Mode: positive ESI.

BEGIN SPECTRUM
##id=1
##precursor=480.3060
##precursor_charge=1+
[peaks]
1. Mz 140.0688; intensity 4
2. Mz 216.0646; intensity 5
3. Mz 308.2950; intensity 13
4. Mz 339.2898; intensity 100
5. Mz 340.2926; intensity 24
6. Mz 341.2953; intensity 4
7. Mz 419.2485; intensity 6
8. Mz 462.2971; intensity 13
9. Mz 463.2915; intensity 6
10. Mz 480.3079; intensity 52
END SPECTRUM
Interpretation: Lipid: LPE 18:1 (C23H46NO7P, [M+H]+). Retention time: 6.0 min.
Peak assignments: 480.3079 precursor; 462.2971 C23H45NO6P+ (H2O lost); 339.2898 C21H39O3+; 308.2950 C20H38NO+

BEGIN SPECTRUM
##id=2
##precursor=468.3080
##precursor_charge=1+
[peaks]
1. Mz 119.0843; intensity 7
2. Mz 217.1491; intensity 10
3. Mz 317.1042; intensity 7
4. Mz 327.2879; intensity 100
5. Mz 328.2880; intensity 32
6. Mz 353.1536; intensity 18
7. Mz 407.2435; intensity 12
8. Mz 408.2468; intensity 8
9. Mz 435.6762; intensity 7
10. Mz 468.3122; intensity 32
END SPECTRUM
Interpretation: lysophosphatidylethanolamine; LPE 17:0; C22H46NO7P; [M+H]+. Retention time: 6.1 min.
Peak assignments: 468.3122 precursor; 327.2879 C20H39O3+; 119.0843 C9H11+

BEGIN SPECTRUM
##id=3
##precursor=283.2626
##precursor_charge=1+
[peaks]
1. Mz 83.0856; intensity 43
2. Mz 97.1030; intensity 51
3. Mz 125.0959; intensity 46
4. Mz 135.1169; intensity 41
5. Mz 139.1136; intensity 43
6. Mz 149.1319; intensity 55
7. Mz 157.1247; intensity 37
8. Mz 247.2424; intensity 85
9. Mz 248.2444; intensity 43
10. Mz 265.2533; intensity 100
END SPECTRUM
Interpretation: Composition C18H35O2+; not identified further. Retention time: 6.5 min.
Peak assignments: 265.2533 C18H33O+ (H2O lost); 247.2424 C18H31+ (2 H2O lost); 149.1319 C11H17+; 135.1169 C10H15+; 125.0959 C8H13O+; 83.0856 C6H11+

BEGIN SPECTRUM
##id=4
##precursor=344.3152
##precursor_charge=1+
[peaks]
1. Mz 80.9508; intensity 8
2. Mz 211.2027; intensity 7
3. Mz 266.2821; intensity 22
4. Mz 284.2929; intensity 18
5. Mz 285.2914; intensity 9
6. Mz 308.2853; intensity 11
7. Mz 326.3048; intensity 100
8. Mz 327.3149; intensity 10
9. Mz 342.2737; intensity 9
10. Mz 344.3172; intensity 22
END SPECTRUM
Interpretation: Lipid Cer 20:0;O2 (C20H41NO3, [M+H]+); chains and positions are not fixed. Retention time: 6.5 min.
Peak assignments: 344.3172 precursor; 326.3048 C20H40NO2+ (H2O lost); 284.2929 C18H38NO+ (C2H4O2 lost); 266.2821 C18H36N+ (C2H6O3 lost)

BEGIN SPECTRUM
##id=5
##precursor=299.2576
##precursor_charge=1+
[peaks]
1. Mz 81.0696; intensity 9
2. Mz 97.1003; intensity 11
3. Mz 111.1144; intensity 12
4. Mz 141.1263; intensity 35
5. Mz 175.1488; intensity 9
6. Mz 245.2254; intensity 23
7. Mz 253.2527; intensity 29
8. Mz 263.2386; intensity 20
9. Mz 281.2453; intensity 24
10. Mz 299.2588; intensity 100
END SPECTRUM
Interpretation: Composition C18H35O3+; not identified further. Retention time: 6.6 min.
Peak assignments: 299.2588 precursor; 281.2453 C18H33O2+ (H2O lost); 253.2527 C17H33O+ (CH2O2 lost); 245.2254 C18H29+ (3 H2O lost); 141.1263 C9H17O+; 97.1003 C7H13+; 81.0696 C6H9+

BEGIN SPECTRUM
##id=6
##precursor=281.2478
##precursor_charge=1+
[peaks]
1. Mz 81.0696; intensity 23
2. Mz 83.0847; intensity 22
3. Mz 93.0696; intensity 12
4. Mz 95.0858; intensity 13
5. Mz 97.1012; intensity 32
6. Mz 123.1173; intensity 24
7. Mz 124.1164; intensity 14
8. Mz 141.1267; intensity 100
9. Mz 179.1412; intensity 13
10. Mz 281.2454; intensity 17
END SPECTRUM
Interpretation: Composition C18H33O2+; not identified further. Retention time: 6.6 min.
Peak assignments: 281.2454 precursor; 141.1267 C9H17O+; 123.1173 C9H15+; 97.1012 C7H13+; 95.0858 C7H11+; 93.0696 C7H9+; 83.0847 C6H11+; 81.0696 C6H9+

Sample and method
Organism: Homo sapiens
MS platform: maXis
Preparation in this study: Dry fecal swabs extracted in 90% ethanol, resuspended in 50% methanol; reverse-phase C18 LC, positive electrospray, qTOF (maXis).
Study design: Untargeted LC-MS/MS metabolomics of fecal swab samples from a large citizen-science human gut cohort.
Material: feces
Extract: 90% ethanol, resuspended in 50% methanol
Dataset: AmericanGut3K dataset
